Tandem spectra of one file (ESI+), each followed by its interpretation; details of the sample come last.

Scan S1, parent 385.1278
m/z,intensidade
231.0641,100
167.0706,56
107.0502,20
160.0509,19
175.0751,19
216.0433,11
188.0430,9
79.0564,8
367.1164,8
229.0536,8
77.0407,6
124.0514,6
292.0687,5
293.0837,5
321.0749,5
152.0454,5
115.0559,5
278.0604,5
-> The ion is C21H21O7+. Retention time: 17.3 min.
Assigned peaks: 367.1164 C21H19O6+ loss of H2O | 321.0749 C19H13O5+ loss of C2H8O2 | 231.0641 C13H11O4+ | 175.0751 C11H11O2+ | 167.0706 C9H11O3+ | 107.0502 C7H7O+

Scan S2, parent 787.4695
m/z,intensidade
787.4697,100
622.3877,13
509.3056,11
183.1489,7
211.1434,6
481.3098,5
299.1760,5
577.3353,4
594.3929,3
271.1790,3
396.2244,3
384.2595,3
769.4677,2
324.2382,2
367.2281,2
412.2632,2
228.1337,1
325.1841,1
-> C39H63N8O9+; most likely C39H62N8O9 as [M+H]+. No structure assigned. Retention time: 17.3 min.
Assigned peaks: 787.4697 C39H63N8O9+ precursor | 299.1760 C18H23N2O2+ | 228.1337 C10H18N3O3+ | 211.1434 C11H19N2O2+ | 183.1489 C10H19N2O+

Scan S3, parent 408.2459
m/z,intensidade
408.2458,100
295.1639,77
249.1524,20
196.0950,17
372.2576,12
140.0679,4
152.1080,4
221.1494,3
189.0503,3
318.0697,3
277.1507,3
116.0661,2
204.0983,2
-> C19H35N3NaO5+; most likely C19H35N3O5 as [M+Na]+. No structure assigned. Retention time: 17.4 min.
Assigned peaks: 408.2458 C19H35N3NaO5+ precursor | 221.1494 C9H21N2O4+ | 196.0950 C8H15NNaO3+ | 189.0503 C6H9N2O5+ | 152.1080 C9H14NO+

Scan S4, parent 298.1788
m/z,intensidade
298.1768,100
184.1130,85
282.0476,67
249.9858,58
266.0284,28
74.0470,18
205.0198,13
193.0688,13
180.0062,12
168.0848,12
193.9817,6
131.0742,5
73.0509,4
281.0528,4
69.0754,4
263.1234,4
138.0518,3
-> Unassigned. Retention time: 17.4 min.

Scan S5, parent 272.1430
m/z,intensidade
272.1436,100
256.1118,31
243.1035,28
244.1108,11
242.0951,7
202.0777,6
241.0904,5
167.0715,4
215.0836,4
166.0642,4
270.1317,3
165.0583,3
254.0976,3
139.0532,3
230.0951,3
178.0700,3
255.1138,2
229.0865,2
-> C20H18N+; most likely C20H17N as [M+H]+. No structure assigned. Class: Indoles and derivatives. Retention time: 17.5 min.
Assigned peaks: 272.1436 C20H18N+ precursor | 256.1118 C19H14N+ loss of CH4 | 244.1108 C18H14N+ loss of C2H4 | 242.0951 C18H12N+ loss of C2H6 | 230.0951 C17H12N+ loss of C3H6 | 166.0642 C12H8N+ | 139.0532 C11H7+

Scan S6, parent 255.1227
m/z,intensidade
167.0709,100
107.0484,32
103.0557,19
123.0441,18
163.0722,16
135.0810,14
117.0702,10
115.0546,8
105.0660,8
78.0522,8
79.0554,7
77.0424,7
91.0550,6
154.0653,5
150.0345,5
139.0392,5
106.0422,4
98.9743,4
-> C13H19O5+; most likely C13H18O5 as [M+H]+. No structure assigned. Retention time: 17.5 min.
Possible structures for C13H18O5 [M+H]+ (probability): COc1cc(CCCOC(C)=O)cc(OC)c1O (in silico), p=0.19 | not listed, p=0.81
Assigned peaks: 167.0709 C9H11O3+ loss of C4H8O2 | 139.0392 C7H7O3+ | 135.0810 C9H11O+ | 123.0441 C7H7O2+ | 117.0702 C9H9+ | 115.0546 C9H7+ | 107.0484 C7H7O+ | 91.0550 C7H7+ | 79.0554 C6H7+

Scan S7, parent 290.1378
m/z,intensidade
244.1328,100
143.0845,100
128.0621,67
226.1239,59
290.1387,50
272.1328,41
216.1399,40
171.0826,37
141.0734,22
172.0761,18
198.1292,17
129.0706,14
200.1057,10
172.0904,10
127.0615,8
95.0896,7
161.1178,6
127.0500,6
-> C16H20NO4+; most likely C16H19NO4 as [M+H]+. No structure assigned. Retention time: 17.5 min.
Assigned peaks: 290.1387 C16H20NO4+ precursor | 244.1328 C15H18NO2+ loss of CH2O2 | 226.1239 C15H16NO+ loss of CH2O2 + H2O | 216.1399 C14H18NO+ loss of C2H2O3 | 200.1057 C13H14NO+ loss of C3H6O3 | 198.1292 C14H16N+ loss of C2H4O4 | 172.0761 C11H10NO+ | 143.0845 C11H11+ | 129.0706 C10H9+

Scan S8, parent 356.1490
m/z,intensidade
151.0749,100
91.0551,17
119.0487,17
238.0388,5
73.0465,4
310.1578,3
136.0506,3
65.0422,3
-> The ion is C20H22NO5+. Retention time: 17.5 min.
Assigned peaks: 151.0749 C9H11O2+ | 119.0487 C8H7O+ | 91.0551 C7H7+

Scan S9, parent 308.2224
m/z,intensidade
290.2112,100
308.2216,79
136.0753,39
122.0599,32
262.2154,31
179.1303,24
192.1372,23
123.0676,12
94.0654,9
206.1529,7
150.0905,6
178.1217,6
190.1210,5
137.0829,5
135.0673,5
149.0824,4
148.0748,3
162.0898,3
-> C18H30NO3+; most likely C18H29NO3 as [M+H]+. No structure assigned. Retention time: 17.5 min.
Assigned peaks: 308.2216 C18H30NO3+ precursor | 290.2112 C18H28NO2+ loss of H2O | 262.2154 C17H28NO+ loss of CH2O2 | 206.1529 C13H20NO+ | 192.1372 C12H18NO+ | 178.1217 C11H16NO+ | 150.0905 C9H12NO+ | 136.0753 C8H10NO+ | 122.0599 C7H8NO+ | 94.0654 C6H8N+

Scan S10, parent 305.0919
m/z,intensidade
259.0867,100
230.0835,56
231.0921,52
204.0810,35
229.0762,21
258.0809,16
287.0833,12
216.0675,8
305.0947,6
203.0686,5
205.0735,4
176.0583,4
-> The ion is C18H13N2O3+. Retention time: 17.5 min.
Assigned peaks: 305.0947 C18H13N2O3+ precursor | 287.0833 C18H11N2O2+ loss of H2O | 259.0867 C17H11N2O+ loss of CH2O2 | 231.0921 C16H11N2+ loss of C2H2O3 | 229.0762 C16H9N2+ loss of C2H4O3 | 204.0810 C15H10N+

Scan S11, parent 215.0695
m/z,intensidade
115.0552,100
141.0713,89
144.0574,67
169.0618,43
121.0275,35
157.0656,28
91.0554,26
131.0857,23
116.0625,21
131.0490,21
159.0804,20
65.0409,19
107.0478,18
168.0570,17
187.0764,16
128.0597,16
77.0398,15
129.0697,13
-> The ion is C13H11O3+. Retention time: 17.6 min.
Assigned peaks: 187.0764 C12H11O2+ loss of CO | 159.0804 C11H11O+ loss of C2O2 | 157.0656 C11H9O+ loss of C2H2O2 | 141.0713 C11H9+ loss of C2H2O3 | 131.0857 C10H11+ loss of C3O3 | 131.0490 C9H7O+ loss of C4H4O2 | 129.0697 C10H9+ loss of C3H2O3 | 121.0275 C7H5O2+ loss of C6H6O | 115.0552 C9H7+ | 91.0554 C7H7+ | 77.0398 C6H5+

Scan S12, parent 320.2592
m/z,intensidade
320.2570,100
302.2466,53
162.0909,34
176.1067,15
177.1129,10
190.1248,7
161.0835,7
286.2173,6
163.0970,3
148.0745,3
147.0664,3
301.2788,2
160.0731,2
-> C20H34NO2+; most likely C20H33NO2 as [M+H]+. No structure assigned. Retention time: 17.7 min.
Assigned peaks: 320.2570 C20H34NO2+ precursor | 302.2466 C20H32NO+ loss of H2O | 286.2173 C19H28NO+ loss of CH6O | 176.1067 C11H14NO+ | 162.0909 C10H12NO+

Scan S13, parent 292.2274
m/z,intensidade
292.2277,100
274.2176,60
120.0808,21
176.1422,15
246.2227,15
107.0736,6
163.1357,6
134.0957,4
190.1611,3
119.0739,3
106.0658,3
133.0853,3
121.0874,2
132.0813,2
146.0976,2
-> C18H30NO2+; most likely C18H29NO2 as [M+H]+. No structure assigned. Retention time: 17.7 min.
Assigned peaks: 292.2277 C18H30NO2+ precursor | 274.2176 C18H28NO+ loss of H2O | 246.2227 C17H28N+ loss of CH2O2 | 176.1422 C12H18N+ | 134.0957 C9H12N+ | 120.0808 C8H10N+ | 106.0658 C7H8N+

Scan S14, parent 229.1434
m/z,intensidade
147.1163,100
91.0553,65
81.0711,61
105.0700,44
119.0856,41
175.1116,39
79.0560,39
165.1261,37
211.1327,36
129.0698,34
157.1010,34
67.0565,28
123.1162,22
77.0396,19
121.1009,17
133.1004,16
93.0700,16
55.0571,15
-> C12H21O4+; most likely C12H20O4 as [M+H]+. No structure assigned. Retention time: 17.7 min.
Assigned peaks: 211.1327 C12H19O3+ loss of H2O | 175.1116 C12H15O+ loss of 3 H2O | 157.1010 C12H13+ loss of H8O4 | 147.1163 C11H15+ loss of CH6O4 | 133.1004 C10H13+ loss of C2H8O4 | 129.0698 C10H9+ | 123.1162 C9H15+ | 121.1009 C9H13+ | 119.0856 C9H11+ | 105.0700 C8H9+ | 93.0700 C7H9+ | 91.0553 C7H7+ | 81.0711 C6H9+ | 77.0396 C6H5+

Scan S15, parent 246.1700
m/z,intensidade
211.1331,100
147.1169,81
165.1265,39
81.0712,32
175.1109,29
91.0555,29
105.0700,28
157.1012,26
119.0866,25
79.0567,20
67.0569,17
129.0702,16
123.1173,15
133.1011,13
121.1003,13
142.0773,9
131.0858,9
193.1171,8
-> The ion is C12H24NO4+. Retention time: 17.7 min.
Assigned peaks: 211.1331 C12H19O3+ loss of H2O + NH3 | 175.1109 C12H15O+ loss of H9NO3 | 165.1265 C11H17O+ loss of CH7NO3 | 157.1012 C12H13+ loss of H11NO4 | 147.1169 C11H15+ loss of CH9NO4 | 133.1011 C10H13+ | 131.0858 C10H11+ | 129.0702 C10H9+ | 123.1173 C9H15+ | 121.1003 C9H13+ | 119.0866 C9H11+ | 105.0700 C8H9+ | 91.0555 C7H7+ | 81.0712 C6H9+

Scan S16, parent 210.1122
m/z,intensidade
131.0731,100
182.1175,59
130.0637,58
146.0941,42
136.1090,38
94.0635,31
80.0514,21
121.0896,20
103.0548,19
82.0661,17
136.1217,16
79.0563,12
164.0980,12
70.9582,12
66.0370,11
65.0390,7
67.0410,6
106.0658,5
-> C11H16NO3+; most likely C11H15NO3 as [M+H]+. No structure assigned. Retention time: 17.8 min.
Assigned peaks: 182.1175 C10H16NO2+ loss of CO | 106.0658 C7H8N+ | 103.0548 C8H7+ | 82.0661 C5H8N+ | 65.0390 C5H5+

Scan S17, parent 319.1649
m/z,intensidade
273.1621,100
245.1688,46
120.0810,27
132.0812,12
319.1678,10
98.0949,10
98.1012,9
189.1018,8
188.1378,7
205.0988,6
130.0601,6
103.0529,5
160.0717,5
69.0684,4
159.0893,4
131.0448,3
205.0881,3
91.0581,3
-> C17H23N2O4+; most likely C17H22N2O4 as [M+H]+. No structure assigned. Retention time: 17.9 min.
Assigned peaks: 319.1678 C17H23N2O4+ precursor | 273.1621 C16H21N2O2+ loss of CH2O2 | 205.0988 C11H13N2O2+ | 189.1018 C11H13N2O+ | 132.0812 C9H10N+ | 120.0810 C8H10N+

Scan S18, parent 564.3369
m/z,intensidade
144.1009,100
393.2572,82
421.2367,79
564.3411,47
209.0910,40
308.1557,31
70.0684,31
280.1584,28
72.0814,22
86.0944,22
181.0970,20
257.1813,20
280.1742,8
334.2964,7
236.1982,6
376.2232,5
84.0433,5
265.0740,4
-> C28H46N5O7+; most likely C28H45N5O7 as [M+H]+. No structure assigned. Retention time: 17.9 min.
Assigned peaks: 564.3411 C28H46N5O7+ precursor | 393.2572 C18H37N2O7+ | 376.2232 C20H30N3O4+ | 308.1557 C10H22N5O6+ | 236.1982 C10H26N3O3+ | 181.0970 C9H13N2O2+ | 72.0814 C4H10N+

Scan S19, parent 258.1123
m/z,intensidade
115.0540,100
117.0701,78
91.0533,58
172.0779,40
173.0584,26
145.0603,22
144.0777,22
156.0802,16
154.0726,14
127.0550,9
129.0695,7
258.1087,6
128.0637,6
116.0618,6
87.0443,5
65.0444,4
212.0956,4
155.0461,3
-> The ion is C15H16NO3+. Retention time: 18.0 min.
Assigned peaks: 156.0802 C11H10N+ | 129.0695 C10H9+ | 127.0550 C10H7+ | 117.0701 C9H9+ | 115.0540 C9H7+ | 91.0533 C7H7+ | 87.0443 C4H7O2+

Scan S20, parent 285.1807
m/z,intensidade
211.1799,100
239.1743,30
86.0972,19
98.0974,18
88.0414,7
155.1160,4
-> C14H25N2O4+; most likely C14H24N2O4 as [M+H]+. No structure assigned. Class: Carboxylic acids and derivatives. Retention time: 18.0 min.
Assigned peaks: 239.1743 C13H23N2O2+ loss of CH2O2 | 211.1799 C12H23N2O+ loss of C2H2O3 | 98.0974 C6H12N+ | 86.0972 C5H12N+

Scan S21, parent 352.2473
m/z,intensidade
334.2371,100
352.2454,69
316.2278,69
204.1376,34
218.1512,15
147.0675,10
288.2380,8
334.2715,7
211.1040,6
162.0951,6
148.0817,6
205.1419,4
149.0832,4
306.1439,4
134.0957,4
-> C20H34NO4+; most likely C20H33NO4 as [M+H]+. No structure assigned. Retention time: 18.2 min.
Possible structures for C20H33NO4 [M+H]+ (probability): CCCCCC(O)C=CC1C(O)CC2N=C(CCCCC(=O)O)CC21, p=0.10 | not listed, p=0.90
Assigned peaks: 352.2454 C20H34NO4+ precursor | 334.2371 C20H32NO3+ loss of H2O | 316.2278 C20H30NO2+ loss of 2 H2O | 204.1376 C13H18NO+

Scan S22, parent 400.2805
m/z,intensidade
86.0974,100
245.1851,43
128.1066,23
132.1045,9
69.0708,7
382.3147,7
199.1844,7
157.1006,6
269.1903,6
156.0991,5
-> C20H38N3O5+; most likely C20H37N3O5 as [M+H]+. No structure assigned. Retention time: 18.2 min.
Possible structures for C20H37N3O5 [M+H]+ (probability): CCCCC(NC(=O)C(CC(C)C)NC(=O)C(CC(C)C)NC(C)=O)C(=O)O, p=0.15 | not listed, p=0.85
Assigned peaks: 269.1903 C19H25O+ | 245.1851 C12H25N2O3+ | 157.1006 C12H13+ | 128.1066 C7H14NO+ | 86.0974 C5H12N+ | 69.0708 C5H9+

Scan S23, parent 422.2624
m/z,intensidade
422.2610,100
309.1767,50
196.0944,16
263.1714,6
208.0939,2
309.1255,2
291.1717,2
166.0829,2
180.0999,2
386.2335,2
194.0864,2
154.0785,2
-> C20H37N3NaO5+; most likely C20H37N3O5 as [M+Na]+. No structure assigned. Retention time: 18.2 min.
Assigned peaks: 422.2610 C20H37N3NaO5+ precursor | 309.1767 C14H26N2NaO4+ | 263.1714 C13H24N2NaO2+

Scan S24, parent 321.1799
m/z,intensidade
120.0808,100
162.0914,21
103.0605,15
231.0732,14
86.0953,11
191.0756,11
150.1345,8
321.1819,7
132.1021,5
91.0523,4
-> C17H25N2O4+; most likely C17H24N2O4 as [M+H]+. No structure assigned. Retention time: 18.3 min.
Possible structures for C17H24N2O4 [M+H]+ (probability): CC(=O)NC(Cc1ccccc1)C(=O)NC(CC(C)C)C(=O)O, p=0.30 | not listed, p=0.70
Assigned peaks: 321.1819 C17H25N2O4+ precursor | 162.0914 C10H12NO+ | 132.1021 C6H14NO2+ | 120.0808 C8H10N+ | 86.0953 C5H12N+

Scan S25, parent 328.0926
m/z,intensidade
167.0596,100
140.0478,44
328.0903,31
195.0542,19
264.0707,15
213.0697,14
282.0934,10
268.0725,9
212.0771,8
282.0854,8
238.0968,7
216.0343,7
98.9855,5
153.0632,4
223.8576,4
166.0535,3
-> C16H14N3O5+; most likely C16H13N3O5 as [M+H]+. No structure assigned. Retention time: 18.3 min.
Possible structures for C16H13N3O5 [M+H]+ (probability): O=C(O)CC(NC(=O)c1nccc2c1[nH]c1ccccc12)C(=O)O (in silico), p=0.11 | O=C(O)CC(NC(=O)c1cc2c(cn1)[nH]c1ccccc12)C(=O)O (in silico), p=0.04 | not listed, p=0.85
Assigned peaks: 328.0903 C16H14N3O5+ precursor | 282.0854 C15H12N3O3+ loss of CH2O2 | 268.0725 C14H10N3O3+ loss of C2H4O2 | 238.0968 C14H12N3O+ loss of C2H2O4 | 195.0542 C12H7N2O+ | 167.0596 C11H7N2+

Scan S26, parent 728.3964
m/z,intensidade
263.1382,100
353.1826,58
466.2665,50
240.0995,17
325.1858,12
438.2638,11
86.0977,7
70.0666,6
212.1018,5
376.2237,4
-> C36H54N7O9+; most likely C36H53N7O9 as [M+H]+. No structure assigned. Class: Polypeptides. Retention time: 18.4 min.
Possible structures for C36H53N7O9 [M+H]+ (probability): CCC(C)C(NC(=O)C(CCC(N)=O)NC(=O)C1CCC(=O)N1)C(=O)NC(C(=O)N1CCCC1C(=O)NC(Cc1ccccc1)C(=O)O)C(C)CC (in silico), p=0.10 | not listed, p=0.90
Assigned peaks: 466.2665 C22H36N5O6+ | 263.1382 C14H19N2O3+ | 86.0977 C5H12N+

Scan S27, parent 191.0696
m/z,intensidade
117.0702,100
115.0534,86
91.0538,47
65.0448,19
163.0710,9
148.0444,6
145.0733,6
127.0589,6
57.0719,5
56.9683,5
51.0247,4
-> C11H11O3+; most likely C11H10O3 as [M+H]+. No structure assigned. Retention time: 18.5 min.
Assigned peaks: 117.0702 C9H9+ loss of C2H2O3 | 115.0534 C9H7+ loss of C2H4O3 | 91.0538 C7H7+

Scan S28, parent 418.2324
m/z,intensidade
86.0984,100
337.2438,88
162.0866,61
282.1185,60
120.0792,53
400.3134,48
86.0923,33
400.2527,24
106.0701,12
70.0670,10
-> Unknown. Retention time: 18.6 min.

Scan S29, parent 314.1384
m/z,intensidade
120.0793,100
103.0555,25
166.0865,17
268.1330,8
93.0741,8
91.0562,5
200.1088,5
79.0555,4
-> C18H20NO4+; most likely C18H19NO4 as [M+H]+. No structure assigned. Class: Carboxylic acids and derivatives. Retention time: 18.6 min.
Possible structures for C18H19NO4 [M+H]+ (probability): O=C(NC(Cc1ccccc1)C(=O)O)C(O)Cc1ccccc1 (in silico), p=0.13 | O=C(CCc1ccc(O)cc1)NC(Cc1ccccc1)C(=O)O, p=0.06 | 2-[[2-(4-methoxyphenyl)acetyl]amino]-3-phenylpropanoic acid, COc1ccc(CC(=O)NC(Cc2ccccc2)C(=O)O)cc1, p=0.04 | not listed, p=0.77
Assigned peaks: 268.1330 C17H18NO2+ loss of CH2O2 | 166.0865 C9H12NO2+ | 103.0555 C8H7+ | 79.0555 C6H7+

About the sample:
Source given for the study: vinegar
MS platform: Agilent 5977B,  TripleTOF5600
Material: commercial vinegar
Title: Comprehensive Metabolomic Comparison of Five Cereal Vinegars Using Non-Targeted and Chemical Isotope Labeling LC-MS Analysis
